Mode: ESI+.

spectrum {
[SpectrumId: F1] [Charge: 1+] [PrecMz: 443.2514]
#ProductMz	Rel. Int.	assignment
102.055	15	C4H8NO2+
116.071	14	C5H10NO2+
120.066	88	C4H10NO3+
120.081	11	C8H10N+
129.102	22
132.102	10	C6H14NO2+
170.081	24	C8H12NO3+
175.119	14	C6H15N4O2+
183.113	78	C9H15N2O2+
185.092	13	C8H13N2O3+
197.129	11	C10H17N2O2+
198.076	40	C9H12NO4+
211.108	33	C10H15N2O3+
211.144	12	C11H19N2O2+
213.087	32	C9H13N2O4+
215.139	88	C10H19N2O3+
229.155	42	C11H21N2O3+
233.150	100	C10H21N2O4+
296.197	48	C15H26N3O3+
312.155	16	C14H22N3O5+
324.192	24	C16H26N3O4+
425.241	29	C20H33N4O6+ (H2O lost)
}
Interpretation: C20H35N4O7+; most likely C20H34N4O7 as [M+H]+. No structure assigned. (p = 0.94). Observed at 2.4 min.

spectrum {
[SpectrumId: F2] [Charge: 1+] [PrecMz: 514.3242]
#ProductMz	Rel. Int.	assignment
129.102	5
155.082	3
169.134	11	C9H17N2O+
171.113	22	C8H15N2O2+
171.149	20	C9H19N2O+
197.129	21	C10H17N2O2+
199.108	37	C9H15N2O3+
199.144	22	C10H19N2O2+
201.124	3
217.155	11	C10H21N2O3+
236.140	3
280.166	16	C14H22N3O3+
296.197	16	C15H26N3O3+
298.176	100	C14H24N3O4+
299.180	10
369.250	18	C18H33N4O4+
379.234	9	C19H31N4O4+
397.245	39	C19H33N4O5+
398.248	6
413.276	10	C20H37N4O5+
470.309	4
514.325	14	C24H44N5O7+ precursor
}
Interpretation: C24H44N5O7+; most likely C24H43N5O7 as [M+H]+. No structure assigned. (p = 1.00). Observed at 2.4 min.
Candidates for C24H43N5O7 [M+H]+, with the chance of each: CC(C)C(NC(=O)C(NC(=O)C(NC(=O)C1CCCN1C(=O)C(N)C(C)O)C(C)C)C(C)C)C(=O)O (in silico): 0.11; something else: 0.89

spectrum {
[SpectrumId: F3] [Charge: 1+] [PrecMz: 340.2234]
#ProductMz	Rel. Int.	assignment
100.076	2
132.102	3
153.139	84	C9H17N2+
154.142	4
167.154	2
181.097	4
181.134	74	C10H17N2O+
182.137	5
195.149	1
209.093	3
209.129	100	C11H17N2O2+
210.132	7
223.144	1
227.139	1
243.171	22	C12H23N2O3+ (C5H7NO lost)
244.174	2
340.223	28	C17H30N3O4+ precursor
}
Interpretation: C17H30N3O4+; most likely C17H29N3O4 as [M+H]+. No structure assigned. (p = 0.98). Observed at 2.4 min.

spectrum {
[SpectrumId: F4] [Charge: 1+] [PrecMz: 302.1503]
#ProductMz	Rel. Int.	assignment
114.055	16
116.071	19
125.071	2
130.065	12
132.081	17	C9H10N+
142.123	1
144.081	19	C10H10N+
144.102	1
159.092	88	C10H11N2+
160.095	5
170.060	29	C11H8NO+
171.064	1
171.077	9
172.076	8
188.071	3
205.097	2
239.118	3
257.129	11	C15H17N2O2+ (CH3NO lost)
261.124	2
285.124	100	C16H17N2O3+ (NH3 lost)
286.127	10
302.150	10	C16H20N3O3+ precursor
}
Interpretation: Formula C16H19N3O3, ion [M+H]+. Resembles trp-pro (NC(Cc1c[nH]c2ccccc12)C(=O)N1CCCC1C(=O)O) but not peak for peak; possibly an isomer. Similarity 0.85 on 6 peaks. Observed at 2.4 min.

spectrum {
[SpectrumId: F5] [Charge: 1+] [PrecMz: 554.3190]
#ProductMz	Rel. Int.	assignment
148.061	1
169.134	2
183.149	10	C10H19N2O+
197.129	3
211.144	30	C11H19N2O2+
212.148	2
227.103	1
245.114	100	C10H17N2O5+
246.117	6
282.218	1
310.213	12	C16H28N3O3+
311.217	1
344.182	5	C15H26N3O6+
441.235	2
554.319	7	C26H44N5O8+ precursor
}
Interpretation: C26H44N5O8+; most likely C26H43N5O8 as [M+H]+. No structure assigned. (p = 0.97). Observed at 2.4 min.
Candidates for C26H43N5O8 [M+H]+, with the chance of each: CC(C)CC(N)C(=O)N1CCCC1C(=O)NC(C(=O)N1CCCC1C(=O)NC(CCC(=O)O)C(=O)O)C(C)C (in silico): 0.09; CCC(C)C(N)C(=O)N1CCCC1C(=O)NC(C(=O)N1CCCC1C(=O)NC(CCC(=O)O)C(=O)O)C(C)C (in silico): 0.03; something else: 0.88

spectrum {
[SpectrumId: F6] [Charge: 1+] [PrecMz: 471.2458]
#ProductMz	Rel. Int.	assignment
102.055	7	C4H8NO2+
110.071	1
129.066	2
129.102	2
130.050	16	C5H8NO3+
148.061	100	C5H10NO4+
149.064	3
175.119	1
183.150	1
197.129	18	C10H17N2O2+
201.124	1
211.144	2
225.124	8	C11H17N2O3+
229.119	6	C10H17N2O4+
231.098	1
247.129	67	C10H19N2O5+
248.133	3
261.144	1
296.197	12	C15H26N3O3+
297.200	2
324.192	9	C16H26N3O4+
427.303	2
}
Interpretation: C21H35N4O8+; most likely C21H34N4O8 as [M+H]+. No structure assigned. (p = 0.97). Observed at 2.4 min.

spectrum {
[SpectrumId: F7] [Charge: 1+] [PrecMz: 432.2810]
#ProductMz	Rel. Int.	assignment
110.071	1
120.081	2
129.102	2
131.071	2
133.086	100	C6H13O3+
134.089	4
175.097	2
177.112	26	C8H17O4+
178.116	1
197.129	1
221.139	4
229.082	2
239.149	2
243.134	1
283.175	2
302.172	2
327.202	2
371.228	3
400.198	2
415.254	12	C18H39O10+ (NH3 lost)
416.258	2
}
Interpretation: Nonaethylene glycol, OCCOCCOCCOCCOCCOCCOCCOCCOCCO; C18H38O10, [M+NH4]+. No standard was run. (p = 0.92). Observed at 2.4 min.
Candidates for C18H38O10 [M+NH4]+, with the chance of each: Nonaethylene glycol, OCCOCCOCCOCCOCCOCCOCCOCCOCCO: 0.92; something else: 0.08

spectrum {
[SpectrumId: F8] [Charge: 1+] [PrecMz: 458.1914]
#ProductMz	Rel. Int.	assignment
110.071	10	C5H8N3+
116.071	12	C5H10NO2+
120.081	67	C8H10N+
129.102	22
130.065	12	C9H8N+
136.076	88	C8H10NO+
169.076	14	C11H9N2+
170.081	13	C8H12NO3+
183.149	17	C10H19N2O+
197.129	10	C10H17N2O2+
198.076	67	C9H12NO4+
211.144	18	C11H19N2O2+
227.103	11	C10H15N2O4+
229.155	16	C11H21N2O3+
283.144	100	C17H19N2O2+
284.148	12
298.155	60	C17H20N3O2+
299.159	19
311.124	18	C14H19N2O6+
326.150	13	C18H20N3O3+
358.198	12
414.200	13
}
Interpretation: C23H28N3O7+; most likely C23H27N3O7 as [M+H]+. No structure assigned. (p = 0.96). Observed at 2.5 min.
Candidates for C23H27N3O7 [M+H]+, with the chance of each: Phe-Tyr-Glu, NC(Cc1ccccc1)C(=O)NC(Cc1ccc(O)cc1)C(=O)NC(CCC(=O)O)C(=O)O: 0.44; Tyr-Phe-Glu, NC(Cc1ccc(O)cc1)C(=O)NC(Cc1ccccc1)C(=O)NC(CCC(=O)O)C(=O)O: 0.05; something else: 0.51

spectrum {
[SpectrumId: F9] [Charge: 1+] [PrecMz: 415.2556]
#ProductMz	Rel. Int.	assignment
110.071	1
114.055	1
116.071	2
120.081	1
129.102	3
132.102	2
142.050	3
143.082	3
143.118	2
171.077	17	C7H11N2O3+
171.113	1
189.087	2
189.123	6	C8H17N2O3+
199.144	11	C10H19N2O2+
227.139	14	C11H19N2O3+
239.103	2
256.129	1
284.161	5	C13H22N3O4+
302.171	100	C13H24N3O5+
303.175	9
312.156	1
415.256	22	C19H35N4O6+ precursor
}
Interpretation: C19H35N4O6+; most likely C19H34N4O6 as [M+H]+. No structure assigned. (p = 0.97). Observed at 2.6 min.

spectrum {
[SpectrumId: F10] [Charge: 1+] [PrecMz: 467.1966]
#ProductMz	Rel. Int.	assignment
104.053	18	C4H10NS+
120.081	3
129.102	2
136.076	3
143.082	4	C6H11N2O2+
166.086	6	C9H12NO2+
171.077	27	C7H11N2O3+
177.102	3
178.086	3
189.087	2
197.092	5	C9H13N2O3+
217.101	12
223.108	10	C11H15N2O3+
245.096	11
291.171	3
302.117	7
318.145	2
320.128	2
336.156	100	C16H22N3O5+
337.159	9
346.140	2
467.196	15	C21H31N4O6S+ precursor
}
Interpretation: C21H31N4O6S+; most likely C21H30N4O6S as [M+H]+. No structure assigned. Likely class: Carboxylic acids and derivatives. (p = 1.00). Observed at 2.6 min.
Candidates for C21H30N4O6S [M+H]+, with the chance of each: CSCCC(N)C(=O)N1CC(O)CC1C(=O)NCC(=O)NC(Cc1ccccc1)C(=O)O (in silico): 0.17; something else: 0.83

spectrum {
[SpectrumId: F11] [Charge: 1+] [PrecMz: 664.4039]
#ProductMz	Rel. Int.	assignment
116.071	6	C5H10NO2+
155.082	7	C7H11N2O2+
169.134	12	C9H17N2O+
197.129	13	C10H17N2O2+
213.124	100	C10H17N2O3+
214.127	5
214.155	3
226.155	9	C11H20N3O2+
254.150	21	C12H20N3O3+
296.197	5	C15H26N3O3+
308.197	9	C16H26N3O3+
312.192	5	C15H26N3O4+
325.224	29	C16H29N4O3+
353.219	50
354.222	5
379.271	7
407.266	18
424.292	37
425.296	5
434.276	4
452.287	33	C22H38N5O5+
453.290	5
}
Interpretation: C32H54N7O8+; most likely C32H53N7O8 as [M+H]+. No structure assigned. (p = 0.97). Observed at 2.6 min.

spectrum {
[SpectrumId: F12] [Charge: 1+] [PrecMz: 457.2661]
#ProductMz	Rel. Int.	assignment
116.071	8	C5H10NO2+
129.102	9
169.134	39	C9H17N2O+
175.119	8	C6H15N4O2+
183.149	11	C10H19N2O+
197.129	52	C10H17N2O2+
199.108	11	C9H15N2O3+
211.144	9	C11H19N2O2+
227.103	52	C10H15N2O4+
229.155	36	C11H21N2O3+
243.134	23	C11H19N2O4+
261.145	8	C11H21N2O5+
308.161	9	C15H22N3O4+
314.206	8
325.188	7	C15H25N4O4+
326.172	19	C15H24N3O5+
344.182	8	C15H26N3O6+
358.198	100	C16H28N3O6+ (C5H9NO lost)
359.201	10
360.192	8	C19H26N3O4+ (C2H11NO3 lost)
413.287	20
457.267	22	C21H37N4O7+ precursor
}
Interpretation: C21H37N4O7+; most likely C21H36N4O7 as [M+H]+. No structure assigned. (p = 0.96). Observed at 2.6 min.

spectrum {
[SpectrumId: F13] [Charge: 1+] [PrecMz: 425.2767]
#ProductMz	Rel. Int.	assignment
110.072	2
116.071	16	C5H10NO2+
120.081	4
129.102	3
153.139	22	C9H17N2+
166.086	3
169.134	4
181.134	25	C10H17N2O+
183.149	12	C10H19N2O+
197.129	12	C10H17N2O2+
209.129	100	C11H17N2O2+
210.132	7
211.144	29	C11H19N2O2+
212.148	2
213.124	4
215.139	7	C10H19N2O3+
217.134	3
279.134	8	C14H19N2O4+
308.197	18	C16H26N3O3+
310.213	13	C16H28N3O3+
312.192	3
425.277	8	C21H37N4O5+ precursor
}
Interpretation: C21H37N4O5+; most likely C21H36N4O5 as [M+H]+. No structure assigned. (p = 0.95). Observed at 2.6 min.

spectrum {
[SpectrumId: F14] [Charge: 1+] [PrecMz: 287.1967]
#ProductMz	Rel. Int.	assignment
110.097	1
120.081	1
128.107	100	C7H14NO+
129.110	4
131.016	1
132.102	2
174.113	16	C8H16NO3+
195.077	3
231.134	2
241.191	5	C13H25N2O2+ (CH2O2 lost)
245.129	6
246.132	4
270.113	3
287.197	11	C14H27N2O4+ precursor
}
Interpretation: C14H27N2O4+; most likely C14H26N2O4 as [M+H]+. No structure assigned. Likely class: Carboxylic acids and derivatives. (p = 0.98). Observed at 2.6 min.

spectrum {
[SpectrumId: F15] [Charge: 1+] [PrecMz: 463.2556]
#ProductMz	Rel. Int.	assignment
120.081	6	C8H10N+
153.103	5	C8H13N2O+
155.082	11	C7H11N2O2+
166.087	19	C9H12NO2+
169.134	37	C9H17N2O+
171.113	86	C8H15N2O2+
197.129	66	C10H17N2O2+
199.108	100	C9H15N2O3+
200.111	5
254.150	5	C12H20N3O3+
265.155	39	C14H21N2O3+
280.166	13	C14H22N3O3+
298.176	78	C14H24N3O4+
299.180	7
316.187	5	C14H26N3O5+
362.208	40	C19H28N3O4+
363.212	5
364.186	4	C18H26N3O5+ (C5H9NO lost)
398.160	9
399.163	6
445.246	7	C23H33N4O5+ (H2O lost)
463.256	36	C23H35N4O6+ precursor
}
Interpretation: C23H35N4O6+; most likely C23H34N4O6 as [M+H]+. No structure assigned. Likely class: Polypeptides. (p = 1.00). Observed at 2.7 min.
Candidates for C23H34N4O6 [M+H]+, with the chance of each: CC(C)C(NC(=O)C1CCCN1C(=O)C(N)C(C)O)C(=O)NC(Cc1ccccc1)C(=O)O (in silico): 0.16; something else: 0.84

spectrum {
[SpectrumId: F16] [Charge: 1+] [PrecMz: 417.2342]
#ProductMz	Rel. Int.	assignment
116.071	15	C5H10NO2+
120.081	21	C8H10N+
127.050	8	C5H7N2O2+
127.087	17	C6H11N2O+
129.102	8
132.102	23	C6H14NO2+
143.118	8	C7H15N2O+
145.061	9	C5H9N2O3+
155.082	36	C7H11N2O2+
172.072	7	C6H10N3O3+
173.056	33	C6H9N2O4+
173.092	7	C7H13N2O3+
211.108	6	C10H15N2O3+
240.134	45	C11H18N3O3+
241.119	29	C11H17N2O4+
245.186	35	C12H25N2O3+
258.145	100	C11H20N3O4+
259.148	7
286.140	43	C12H20N3O5+
302.150	11	C16H20N3O3+
370.176	12
371.180	9	C17H27N2O7+ (CH6N2 lost)
}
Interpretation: C18H33N4O7+; most likely C18H32N4O7 as [M+H]+. No structure assigned. (p = 0.98). Observed at 2.7 min.

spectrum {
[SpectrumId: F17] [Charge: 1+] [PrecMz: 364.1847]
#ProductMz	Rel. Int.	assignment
110.072	1
116.071	1
120.081	1
129.102	1
140.068	15	C5H11NNaO2+
152.032	1
152.057	4
154.084	2	C6H13NNaO2+
164.068	2	C7H11NNaO2+
219.111	6	C10H16N2NaO2+
247.106	19	C11H16N2NaO3+
248.109	1
251.137	11	C11H20N2NaO3+
252.140	1
264.132	1
265.116	38	C11H18N2NaO4+ (C5H9NO lost)
266.120	3
288.132	1
364.185	100	C16H27N3NaO5+ precursor
}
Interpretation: C16H27N3NaO5+; most likely C16H27N3O5 as [M+Na]+. No structure assigned. (p = 0.97). Observed at 2.7 min.

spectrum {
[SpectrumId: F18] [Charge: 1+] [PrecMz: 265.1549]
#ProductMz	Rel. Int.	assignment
101.060	1
120.081	38	C8H10N+
121.084	2
157.050	3
166.086	100	C9H12NO2+ (C5H9NO lost)
167.090	6
219.149	5	C13H19N2O+ (CH2O2 lost)
265.155	11	C14H21N2O3+ precursor
}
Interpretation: The ion is C14H21N2O3+. (p = 1.00). Observed at 2.7 min.

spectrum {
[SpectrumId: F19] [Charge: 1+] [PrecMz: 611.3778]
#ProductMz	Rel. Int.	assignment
116.071	12	C5H10NO2+
129.102	6
169.134	10	C9H17N2O+
171.113	15	C8H15N2O2+
197.129	23	C10H17N2O2+
199.108	10	C9H15N2O3+
199.144	13	C10H19N2O2+
215.140	8	C10H19N2O3+
276.156	6	C11H22N3O5+
280.166	12	C14H22N3O3+
296.197	31	C15H26N3O3+
298.177	54	C14H24N3O4+
367.270	5
369.250	21	C18H33N4O4+
379.235	14	C19H31N4O4+
389.171	5
395.266	11	C20H35N4O4+
397.245	100	C19H33N4O5+
398.248	13
468.319	18	C23H42N5O5+
478.303	21	C24H40N5O5+
496.314	31	C24H42N5O6+
}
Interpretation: C29H51N6O8+; most likely C29H50N6O8 as [M+H]+. No structure assigned. (p = 0.94). Observed at 2.7 min.
Candidates for C29H50N6O8 [M+H]+, with the chance of each: CC(C)C(NC(=O)C(NC(=O)C1CCCN1C(=O)C(N)C(C)O)C(C)C)C(=O)NC(C(=O)N1CCCC1C(=O)O)C(C)C (in silico): 0.19; something else: 0.81

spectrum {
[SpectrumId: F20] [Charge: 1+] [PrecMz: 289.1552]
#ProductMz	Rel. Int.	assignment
110.072	1
112.076	1
120.081	3
127.076	2
129.102	2
130.087	3
132.102	3
136.076	1
144.102	8	C7H14NO2+
160.076	8	C10H10NO+
169.086	5	C9H13O3+
195.077	2
208.112	2
214.123	6	C14H16NO+ (C2H5NO2 lost)
225.139	16	C15H17N2+ (CH2O2 + H2O lost)
226.142	1
235.119	2
243.150	100	C15H19N2O+ (CH2O2 lost)
244.154	8
270.113	3
271.117	2
289.155	39	C16H21N2O3+ precursor
}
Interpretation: C16H21N2O3+; most likely C16H20N2O3 as [M+H]+. No structure assigned. (p = 0.89). Observed at 2.7 min.

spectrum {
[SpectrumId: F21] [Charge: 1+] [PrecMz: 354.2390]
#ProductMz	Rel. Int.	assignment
100.076	2
144.102	1
167.154	100	C10H19N2+
168.158	6
195.149	84	C11H19N2O+
196.153	6
211.181	1
223.144	81	C12H19N2O2+
224.148	7
241.155	1
257.186	24	C13H25N2O3+ (C5H7NO lost)
258.190	2
354.239	16	C18H32N3O4+ precursor
}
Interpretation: C18H32N3O4+; most likely C18H31N3O4 as [M+H]+. No structure assigned. (p = 0.92). Observed at 2.7 min.

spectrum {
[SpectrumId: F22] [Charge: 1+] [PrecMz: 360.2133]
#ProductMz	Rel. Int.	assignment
116.071	9	C5H10NO2+
118.086	1
120.081	5	C8H10N+
132.102	9	C6H14NO2+
155.118	3
183.113	5	C9H15N2O2+
184.097	2
201.123	100	C9H17N2O3+
202.127	7
213.124	5	C10H17N2O3+
217.134	64	C13H17N2O+
218.137	6
229.119	10	C10H17N2O4+
245.129	22	C14H17N2O2+
246.132	3
263.139	7	C14H19N2O3+ (C2H11NO3 lost)
}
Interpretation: C16H30N3O6+; most likely C16H29N3O6 as [M+H]+. No structure assigned. (p = 0.99). Observed at 2.7 min.

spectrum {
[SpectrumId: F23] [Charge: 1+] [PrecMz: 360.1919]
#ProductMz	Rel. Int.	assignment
116.071	15	C5H10NO2+
118.086	1
120.081	7	C8H10N+
132.102	10	C6H14NO2+
133.105	1
155.118	1
183.113	5	C9H15N2O2+
184.097	1
200.092	2
201.124	47	C9H17N2O3+
202.127	2
211.108	3
213.124	5	C10H17N2O3+
217.134	100	C13H17N2O+
218.137	7
229.119	5	C10H17N2O4+
231.171	2
245.129	37	C14H17N2O2+
246.132	3
263.139	13	C14H19N2O3+ (C5H7NO lost)
360.192	3	C19H26N3O4+ precursor
}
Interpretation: C19H26N3O4+; most likely C19H25N3O4 as [M+H]+. No structure assigned. Likely class: Polypeptides. (p = 0.96). Observed at 2.8 min.
Candidates for C19H25N3O4 [M+H]+, with the chance of each: Pro-Phe-Pro, O=C(NC(Cc1ccccc1)C(=O)N1CCCC1C(=O)O)C1CCCN1: 0.46; Phe-Pro-Pro, NC(Cc1ccccc1)C(=O)N1CCCC1C(=O)N1CCCC1C(=O)O: 0.19; something else: 0.35

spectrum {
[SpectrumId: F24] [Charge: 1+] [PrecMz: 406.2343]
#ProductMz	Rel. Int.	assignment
100.112	6	C6H14N+
116.071	2
120.081	4
129.102	3
132.102	2
136.076	4
141.102	24	C7H13N2O+
142.087	2
165.055	3
169.170	47	C10H21N2+
170.081	2
182.081	9	C9H12NO3+
197.129	3
197.165	100	C11H21N2O+
198.169	6
213.123	6	C10H17N2O3+
225.160	25	C12H21N2O2+
229.155	3
263.139	3
279.134	4	C14H19N2O4+
293.150	5	C15H21N2O4+
364.185	4
}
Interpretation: C21H32N3O5+; most likely C21H31N3O5 as [M+H]+. No structure assigned. (p = 0.95). Observed at 2.8 min.

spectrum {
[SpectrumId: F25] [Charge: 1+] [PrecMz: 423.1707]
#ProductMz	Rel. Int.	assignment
115.050	23	C4H7N2O2+
116.071	2
130.065	3
132.081	32	C9H10N+
133.084	2
150.058	3
159.092	5	C10H11N2+
170.060	3
183.092	4
183.149	2
187.087	58	C11H11N2O+
188.090	5
211.144	2
213.124	36	C10H17N2O3+
229.098	6
246.124	100	C13H16N3O2+
247.128	9
256.108	3
274.119	38	C14H16N3O3+
275.123	3
319.111	7	C16H19N2O3S+
336.138	3
}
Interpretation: C19H27N4O5S+; most likely C19H26N4O5S as [M+H]+. No structure assigned. (p = 1.00). Observed at 2.8 min.
Candidates for C19H26N4O5S [M+H]+, with the chance of each: CSCCC(NC(=O)C(Cc1c[nH]c2ccccc12)NC(=O)C(N)CO)C(=O)O: 0.42; something else: 0.58

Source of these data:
Source: Pseudomonas sp. NP28-5
MS platform: Q Exactive
Strain: Pseudomonas sp. NP28-5
Extract: methanol-water (1:1)
Material: culture supernatant
Medium: R2A
Method: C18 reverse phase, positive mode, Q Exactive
Study: Populus trees 153 microbial isolates
MassIVE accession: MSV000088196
